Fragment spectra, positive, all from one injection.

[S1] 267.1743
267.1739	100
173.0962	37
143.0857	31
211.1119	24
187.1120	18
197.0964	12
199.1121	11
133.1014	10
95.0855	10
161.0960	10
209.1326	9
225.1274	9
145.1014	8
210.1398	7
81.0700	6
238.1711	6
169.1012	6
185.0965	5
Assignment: Ion formula C19H23O+; adduct and structure open. Estimated probability 0.99. Elutes at 2.8 min.
Annotated peaks: 81.0700: C6H9+; 95.0855: C7H11+; 133.1014: C10H13+; 143.0857: C11H11+; 145.1014: C11H13+; 161.0960: C11H13O+; 169.1012: C13H13+; 173.0962: C12H13O+; 185.0965: C13H13O+; 187.1120: C13H15O+; 197.0964: C14H13O+; 199.1121: C14H15O+; 209.1326: C16H17+; 210.1398: C16H18+•; 211.1119: C15H15O+; 225.1274: C16H17O+; 238.1711: C18H22+•; 267.1739: C19H23O+ (precursor)

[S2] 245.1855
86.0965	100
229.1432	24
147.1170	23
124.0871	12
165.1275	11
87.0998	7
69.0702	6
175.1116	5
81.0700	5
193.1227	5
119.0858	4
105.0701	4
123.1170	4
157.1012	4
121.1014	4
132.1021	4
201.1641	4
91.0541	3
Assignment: Likely formula C12H24N2O3 ([M+H]+, ion C12H25N2O3+). Likely class: Carboxylic acids and derivatives. Estimated probability 1.00. Elutes at 2.9 min.
Possible structures for C12H24N2O3 [M+H]+ (probability): Leucylleucine, CC(C)CC(N)C(=O)NC(CC(C)C)C(=O)O, p=28%; H-Ile-Leu-OH, CCC(C)C(N)C(=O)NC(CC(C)C)C(=O)O, p=8%; H-Leu-Ile-OH, CCC(C)C(NC(=O)C(N)CC(C)C)C(=O)O, p=6%; Isoleucylisoleucine, CCC(C)C(N)C(=O)NC(C(=O)O)C(C)CC, p=5%; something else, p=53%
Annotated peaks: 69.0702: C5H9+; 81.0700: C6H9+; 86.0965: C5H12N+; 105.0701: C8H9+; 119.0858: C9H11+; 123.1170: C9H15+; 147.1170: C11H15+; 165.1275: C11H17O+

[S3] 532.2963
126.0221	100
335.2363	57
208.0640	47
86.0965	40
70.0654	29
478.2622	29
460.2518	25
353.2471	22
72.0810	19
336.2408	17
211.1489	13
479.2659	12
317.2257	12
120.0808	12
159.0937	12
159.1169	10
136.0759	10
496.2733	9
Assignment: Likely formula C26H45NO8S ([M+H]+, ion C26H46NO8S+). Likely class: Steroids and steroid derivatives. Estimated probability 0.94. Elutes at 2.9 min.
Possible structures for C26H45NO8S [M+H]+ (probability): CC(CCC(=O)NCCS(=O)(=O)O)C1CCC2(O)C3C(O)CC4CC(O)CC(O)C4(C)C3CCC12C, p=4%; CC(CCC(=O)NCCS(=O)(=O)O)C1CCC2C3C(O)C(O)C4CC(O)CCC4(C)C3CC(O)C12C (in silico), p=3%; CC(CCC(=O)NCCS(=O)(=O)O)C1C(O)CC2C3C(O)C(O)C4CC(O)CCC4(C)C3CCC21C (in silico), p=3%; something else, p=90%
Annotated peaks: 70.0654: C4H8N+; 72.0810: C4H10N+; 86.0965: C5H12N+; 120.0808: C8H10N+; 126.0221: C2H8NO3S+; 136.0759: C8H10NO+; 159.1169: C12H15+; 208.0640: C7H14NO4S+; 211.1489: C16H19+; 317.2257: C24H29+; 335.2363: C24H31O+; 353.2471: C24H33O2+; 460.2518: C26H38NO4S+; 478.2622: C26H40NO5S+; 496.2733: C26H42NO6S+

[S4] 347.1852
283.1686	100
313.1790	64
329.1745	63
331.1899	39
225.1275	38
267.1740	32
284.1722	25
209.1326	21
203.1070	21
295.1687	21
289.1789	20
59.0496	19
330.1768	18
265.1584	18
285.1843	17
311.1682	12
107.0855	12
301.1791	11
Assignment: Ion formula C20H27O5+; adduct and structure open. Estimated probability 1.00. Elutes at 2.9 min.
Annotated peaks: 59.0496: C3H7O+; 107.0855: C8H11+; 203.1070: C13H15O2+; 209.1326: C16H17+; 225.1275: C16H17O+; 265.1584: C19H21O+; 267.1740: C19H23O+; 283.1686: C19H23O2+; 285.1843: C19H25O2+; 289.1789: C18H25O3+; 301.1791: C19H25O3+; 329.1745: C20H25O4+

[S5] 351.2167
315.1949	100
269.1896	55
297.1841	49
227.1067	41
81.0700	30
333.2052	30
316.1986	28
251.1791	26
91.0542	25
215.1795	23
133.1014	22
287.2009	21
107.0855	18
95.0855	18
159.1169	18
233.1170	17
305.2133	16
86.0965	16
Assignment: Formula only (level 4): ion C20H31O5+; adduct uncertain. Elutes at 2.9 min.
Annotated peaks: 81.0700: C6H9+; 91.0542: C7H7+; 95.0855: C7H11+; 107.0855: C8H11+; 133.1014: C10H13+; 159.1169: C12H15+; 215.1795: C16H23+; 233.1170: C14H17O3+; 251.1791: C19H23+; 269.1896: C19H25O+; 287.2009: C19H27O2+; 297.1841: C20H25O2+; 305.2133: C19H29O3+; 315.1949: C20H27O3+; 333.2052: C20H29O4+

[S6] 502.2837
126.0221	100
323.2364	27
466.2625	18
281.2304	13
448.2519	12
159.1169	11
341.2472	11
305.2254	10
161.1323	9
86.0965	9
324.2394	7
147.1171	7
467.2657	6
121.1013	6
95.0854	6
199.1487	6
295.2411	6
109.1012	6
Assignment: Likely formula C25H43NO7S ([M+H]+, ion C25H44NO7S+). Likely class: Steroids and steroid derivatives. Estimated probability 0.98. Elutes at 2.9 min.
Possible structures for C25H43NO7S [M+H]+ (probability): CC(CC(=O)NCCS(=O)(=O)O)C1CCC2C3C(O)C(O)C4CC(O)CCC4(C)C3CCC12C (in silico), p=13%; CC(CC(=O)NCCS(=O)(=O)O)C1CCC2C3C(O)CC4CC(O)CCC4(C)C3CC(O)C12C, p=6%; CC12CCC(O)CC1CC(O)C1C2CCC2(C)C(C(CO)CC(=O)NCCS(=O)(=O)O)CCC12 (in silico), p=3%; something else, p=78%
Annotated peaks: 86.0965: C5H12N+; 95.0854: C7H11+; 109.1012: C8H13+; 121.1013: C9H13+; 126.0221: C2H8NO3S+; 147.1171: C11H15+; 159.1169: C12H15+; 161.1323: C12H17+; 199.1487: C15H19+; 281.2304: C18H33S+; 295.2411: C22H31+; 305.2254: C23H29+; 323.2364: C23H31O+; 341.2472: C23H33O2+; 448.2519: C25H38NO4S+; 466.2625: C25H40NO5S+

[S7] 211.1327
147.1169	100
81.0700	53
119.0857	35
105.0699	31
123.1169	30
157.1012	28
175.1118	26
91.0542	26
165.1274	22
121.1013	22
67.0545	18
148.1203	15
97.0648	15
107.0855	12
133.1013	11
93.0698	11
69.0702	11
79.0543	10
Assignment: Ion formula C12H19O3+; adduct and structure open. May be an in-source fragment. Estimated probability 1.00. Elutes at 2.9 min.
Annotated peaks: 67.0545: C5H7+; 69.0702: C5H9+; 79.0543: C6H7+; 81.0700: C6H9+; 91.0542: C7H7+; 93.0698: C7H9+; 97.0648: C6H9O+; 105.0699: C8H9+; 107.0855: C8H11+; 119.0857: C9H11+; 121.1013: C9H13+; 123.1169: C9H15+; 133.1013: C10H13+; 147.1169: C11H15+; 157.1012: C12H13+; 165.1274: C11H17O+; 175.1118: C12H15O+

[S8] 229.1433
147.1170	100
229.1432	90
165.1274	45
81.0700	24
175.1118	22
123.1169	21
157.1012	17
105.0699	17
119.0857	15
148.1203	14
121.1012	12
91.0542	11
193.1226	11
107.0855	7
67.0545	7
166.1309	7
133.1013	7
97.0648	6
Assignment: Ion formula C12H21O4+; adduct and structure open. Estimated probability 1.00. Elutes at 2.9 min.
Annotated peaks: 67.0545: C5H7+; 81.0700: C6H9+; 91.0542: C7H7+; 97.0648: C6H9O+; 105.0699: C8H9+; 107.0855: C8H11+; 119.0857: C9H11+; 121.1012: C9H13+; 123.1169: C9H15+; 133.1013: C10H13+; 147.1170: C11H15+; 157.1012: C12H13+; 165.1274: C11H17O+; 175.1118: C12H15O+; 193.1226: C12H17O2+; 229.1432: C12H21O4+ (precursor)

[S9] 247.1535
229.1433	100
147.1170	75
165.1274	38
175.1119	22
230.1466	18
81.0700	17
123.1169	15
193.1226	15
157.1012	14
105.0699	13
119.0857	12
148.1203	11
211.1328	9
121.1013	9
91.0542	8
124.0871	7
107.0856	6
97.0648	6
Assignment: Likely formula C12H22O5 ([M+H]+, ion C12H23O5+). Estimated probability 0.99. Elutes at 2.9 min.
Possible structures for C12H22O5 [M+H]+ (probability): 3-hydroxydodecanedioic acid, O=C(O)CCCCCCCCC(O)CC(=O)O, p=30%; 6-hydroxydodecanedioic acid, O=C(O)CCCCCC(O)CCCCC(=O)O, p=8%; 5-hydroxydodecanedioic acid, O=C(O)CCCCCCC(O)CCCC(=O)O, p=5%; something else, p=57%
Annotated peaks: 81.0700: C6H9+; 91.0542: C7H7+; 97.0648: C6H9O+; 105.0699: C8H9+; 107.0856: C8H11+; 119.0857: C9H11+; 121.1013: C9H13+; 123.1169: C9H15+; 147.1170: C11H15+; 157.1012: C12H13+; 165.1274: C11H17O+; 175.1119: C12H15O+; 193.1226: C12H17O2+; 211.1328: C12H19O3+; 229.1433: C12H21O4+

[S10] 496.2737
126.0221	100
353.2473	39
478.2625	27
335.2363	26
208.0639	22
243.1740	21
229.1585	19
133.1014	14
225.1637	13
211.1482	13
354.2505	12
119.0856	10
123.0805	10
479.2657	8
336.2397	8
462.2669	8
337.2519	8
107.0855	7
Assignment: Likely formula C26H41NO6S ([M+H]+, ion C26H42NO6S+). Likely class: Steroids and steroid derivatives. Estimated probability 0.81. Elutes at 2.9 min.
Possible structures for C26H41NO6S [M+H]+ (probability): CC(CCC(=O)NCCS(=O)(=O)O)C1CCC2C3CCC4CC(=O)CCC4(C)C3=CC(O)C12C (in silico), p=12%; CC(CCC(=O)NCCS(=O)(=O)O)C1CCC2C3CC(O)C4=CC(=O)CCC4(C)C3CCC12C (in silico), p=4%; something else, p=84%
Annotated peaks: 107.0855: C8H11+; 119.0856: C9H11+; 123.0805: C8H11O+; 126.0221: C2H8NO3S+; 133.1014: C10H13+; 208.0639: C7H14NO4S+; 211.1482: C16H19+; 225.1637: C17H21+; 229.1585: C16H21O+; 243.1740: C17H23O+; 335.2363: C24H31O+; 337.2519: C24H33O+; 353.2473: C24H33O2+; 478.2625: C26H40NO5S+

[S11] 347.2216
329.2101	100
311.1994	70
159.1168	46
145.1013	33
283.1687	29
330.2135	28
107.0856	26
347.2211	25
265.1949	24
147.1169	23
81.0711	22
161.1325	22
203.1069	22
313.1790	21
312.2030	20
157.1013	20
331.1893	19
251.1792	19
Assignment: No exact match. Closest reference: Digitoxigenin, CC12CCC(O)CC1CCC1C2CCC2(C)C(C3=CC(=O)OC3)CCC12O ([M+H]+ 375.2530), shifted by -28.0313 (-C2H4). 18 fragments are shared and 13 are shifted. That gives C21H30O4 ([M+H]+). Treat the relationship as a lead only. Elutes at 2.9 min.
Annotated peaks: 81.0711: C6H9+; 107.0856: C8H11+; 145.1013: C11H13+; 147.1169: C11H15+; 157.1013: C12H13+; 159.1168: C12H15+; 161.1325: C12H17+; 203.1069: C13H15O2+; 251.1792: C19H23+; 265.1949: C20H25+; 311.1994: C21H27O2+; 329.2101: C21H29O3+; 347.2211: C21H31O4+ (precursor)

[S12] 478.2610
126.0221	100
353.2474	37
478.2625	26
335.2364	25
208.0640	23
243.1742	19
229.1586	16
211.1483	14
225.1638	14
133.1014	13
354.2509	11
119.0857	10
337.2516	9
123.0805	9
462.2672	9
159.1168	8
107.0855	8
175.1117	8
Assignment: Ion formula C26H40NO5S+; adduct and structure open. Likely class: Steroids and steroid derivatives. May be an in-source fragment. Estimated probability 0.99. Elutes at 2.9 min.
Annotated peaks: 107.0855: C8H11+; 119.0857: C9H11+; 123.0805: C8H11O+; 126.0221: C2H8NO3S+; 133.1014: C10H13+; 159.1168: C12H15+; 175.1117: C12H15O+; 208.0640: C7H14NO4S+; 211.1483: C16H19+; 225.1638: C17H21+; 229.1586: C16H21O+; 243.1742: C17H23O+; 335.2364: C24H31O+; 337.2516: C24H33O+; 353.2474: C24H33O2+; 478.2625: C26H40NO5S+ (precursor)

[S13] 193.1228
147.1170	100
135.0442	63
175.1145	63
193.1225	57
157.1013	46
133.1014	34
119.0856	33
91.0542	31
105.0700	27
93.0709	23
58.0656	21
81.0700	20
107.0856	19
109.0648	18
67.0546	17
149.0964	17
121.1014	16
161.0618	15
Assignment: Ion formula C12H17O2+; adduct and structure open. May be an in-source fragment. Estimated probability 1.00. Elutes at 2.9 min.
Annotated peaks: 67.0546: C5H7+; 81.0700: C6H9+; 91.0542: C7H7+; 93.0709: C7H9+; 105.0700: C8H9+; 107.0856: C8H11+; 109.0648: C7H9O+; 119.0856: C9H11+; 121.1014: C9H13+; 133.1014: C10H13+; 135.0442: C8H7O2+; 147.1170: C11H15+; 149.0964: C10H13O+; 157.1013: C12H13+; 193.1225: C12H17O2+ (precursor)

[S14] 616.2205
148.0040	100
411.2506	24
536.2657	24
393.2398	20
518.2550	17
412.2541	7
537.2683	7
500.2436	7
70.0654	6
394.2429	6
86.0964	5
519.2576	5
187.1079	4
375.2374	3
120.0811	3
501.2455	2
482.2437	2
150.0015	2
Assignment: Likely formula C26H43NO10S2 ([M+Na]+, ion C26H43NNaO10S2+). Likely class: Steroids and steroid derivatives. Estimated probability 0.98. Elutes at 2.9 min.
Possible structures for C26H43NO10S2 [M+Na]+ (probability): CC(CCC(=O)NCCS(=O)(=O)O)C1CCC2C3C(=O)CC4CC(OS(=O)(=O)O)CCC4(C)C3CC(O)C12C (in silico), p=7%; CC(CCC(=O)NCCS(=O)(=O)O)C1CCC2C3C(OS(=O)(=O)O)CC4CC(=O)CCC4(C)C3CC(O)C12C (in silico), p=4%; something else, p=89%
Annotated peaks: 70.0654: C4H8N+; 86.0964: C5H12N+; 411.2506: C24H36NaO4+; 518.2550: C26H41NNaO6S+; 536.2657: C26H43NNaO7S+

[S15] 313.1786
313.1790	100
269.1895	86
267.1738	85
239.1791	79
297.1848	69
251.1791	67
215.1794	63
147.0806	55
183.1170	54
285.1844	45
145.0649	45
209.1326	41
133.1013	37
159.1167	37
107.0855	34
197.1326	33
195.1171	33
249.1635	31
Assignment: Ion formula C20H25O3+; adduct and structure open. Estimated probability 1.00. Elutes at 3.0 min.
Annotated peaks: 107.0855: C8H11+; 133.1013: C10H13+; 145.0649: C10H9O+; 147.0806: C10H11O+; 159.1167: C12H15+; 183.1170: C14H15+; 195.1171: C15H15+; 197.1326: C15H17+; 209.1326: C16H17+; 215.1794: C16H23+; 239.1791: C18H23+; 249.1635: C19H21+; 251.1791: C19H23+; 267.1738: C19H23O+; 269.1895: C19H25O+; 285.1844: C19H25O2+; 313.1790: C20H25O3+ (precursor)

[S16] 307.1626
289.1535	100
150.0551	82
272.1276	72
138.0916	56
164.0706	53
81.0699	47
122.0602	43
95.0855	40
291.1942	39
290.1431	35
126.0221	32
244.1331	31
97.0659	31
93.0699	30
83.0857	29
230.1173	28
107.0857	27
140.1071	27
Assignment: Ion formula C16H23N2O4+; adduct and structure open. Estimated probability 0.92. Elutes at 3.0 min.
Annotated peaks: 81.0699: C6H9+; 83.0857: C6H11+; 93.0699: C7H9+; 95.0855: C7H11+; 97.0659: C6H9O+; 107.0857: C8H11+; 122.0602: C7H8NO+; 138.0916: C8H12NO+; 140.1071: C8H14NO+; 150.0551: C8H8NO2+; 164.0706: C9H10NO2+; 230.1173: C14H16NO2+; 244.1331: C15H18NO2+; 272.1276: C16H18NO3+; 289.1535: C16H21N2O3+

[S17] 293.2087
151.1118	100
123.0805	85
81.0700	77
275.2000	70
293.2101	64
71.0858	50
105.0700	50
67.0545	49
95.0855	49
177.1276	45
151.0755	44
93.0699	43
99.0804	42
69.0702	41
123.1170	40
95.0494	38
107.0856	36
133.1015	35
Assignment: Ion formula C18H29O3+; adduct and structure open. Likely class: Fatty Acyls. Estimated probability 1.00. Elutes at 3.0 min.
Annotated peaks: 67.0545: C5H7+; 69.0702: C5H9+; 71.0858: C5H11+; 81.0700: C6H9+; 93.0699: C7H9+; 95.0494: C6H7O+; 95.0855: C7H11+; 99.0804: C6H11O+; 105.0700: C8H9+; 107.0856: C8H11+; 123.0805: C8H11O+; 123.1170: C9H15+; 133.1015: C10H13+; 151.0755: C9H11O2+; 151.1118: C10H15O+; 177.1276: C12H17O+; 275.2000: C18H27O2+; 293.2101: C18H29O3+ (precursor)

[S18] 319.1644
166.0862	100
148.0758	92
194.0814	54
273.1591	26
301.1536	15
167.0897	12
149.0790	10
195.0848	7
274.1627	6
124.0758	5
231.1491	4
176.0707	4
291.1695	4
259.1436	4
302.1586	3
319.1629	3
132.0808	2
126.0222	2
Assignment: Ion formula C17H23N2O4+; adduct and structure open. Estimated probability 1.00. Elutes at 3.0 min.
Annotated peaks: 124.0758: C7H10NO+; 148.0758: C9H10NO+; 166.0862: C9H12NO2+; 194.0814: C10H12NO3+; 231.1491: C14H19N2O+; 273.1591: C16H21N2O2+; 301.1536: C17H21N2O3+; 319.1629: C17H23N2O4+ (precursor)

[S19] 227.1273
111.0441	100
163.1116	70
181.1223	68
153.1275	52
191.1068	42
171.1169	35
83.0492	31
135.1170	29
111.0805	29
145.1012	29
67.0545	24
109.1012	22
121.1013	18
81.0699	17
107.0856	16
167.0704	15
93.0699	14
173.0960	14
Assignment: Likely formula C12H18O4 ([M+H]+, ion C12H19O4+). Estimated probability 0.83. Elutes at 3.1 min.
Annotated peaks: 67.0545: C5H7+; 81.0699: C6H9+; 83.0492: C5H7O+; 93.0699: C7H9+; 107.0856: C8H11+; 109.1012: C8H13+; 111.0441: C6H7O2+; 111.0805: C7H11O+; 121.1013: C9H13+; 135.1170: C10H15+; 145.1012: C11H13+; 153.1275: C10H17O+; 163.1116: C11H15O+; 167.0704: C9H11O3+; 173.0960: C12H13O+; 181.1223: C11H17O2+; 191.1068: C12H15O2+

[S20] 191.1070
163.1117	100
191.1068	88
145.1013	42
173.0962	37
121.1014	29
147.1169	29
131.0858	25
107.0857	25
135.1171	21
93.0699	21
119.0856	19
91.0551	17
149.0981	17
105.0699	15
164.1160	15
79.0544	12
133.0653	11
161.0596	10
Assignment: Ion formula C12H15O2+; adduct and structure open. Estimated probability 1.00. Elutes at 3.1 min.
Annotated peaks: 79.0544: C6H7+; 91.0551: C7H7+; 93.0699: C7H9+; 105.0699: C8H9+; 107.0857: C8H11+; 119.0856: C9H11+; 121.1014: C9H13+; 131.0858: C10H11+; 133.0653: C9H9O+; 135.1171: C10H15+; 145.1013: C11H13+; 147.1169: C11H15+; 161.0596: C10H9O2+; 163.1117: C11H15O+; 173.0962: C12H13O+; 191.1068: C12H15O2+ (precursor)

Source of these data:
Species: Mus musculus
Acquired on: Q-Exactive
Preparation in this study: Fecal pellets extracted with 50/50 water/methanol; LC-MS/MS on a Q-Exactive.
Run details: cage: 3; material: feces; time: collection 10; extract: 50/50 water/methanol; latitude and longitude as deposited: 32.84 N, 117.26 W; genotype: LDLR knockout; dose: 8 weeks; treatment: room air control; medium: high-fat diet; setting: On counter
Study: Mouse Fecal Metabolites
Tags: Mouse, Fecal, Feces
Repository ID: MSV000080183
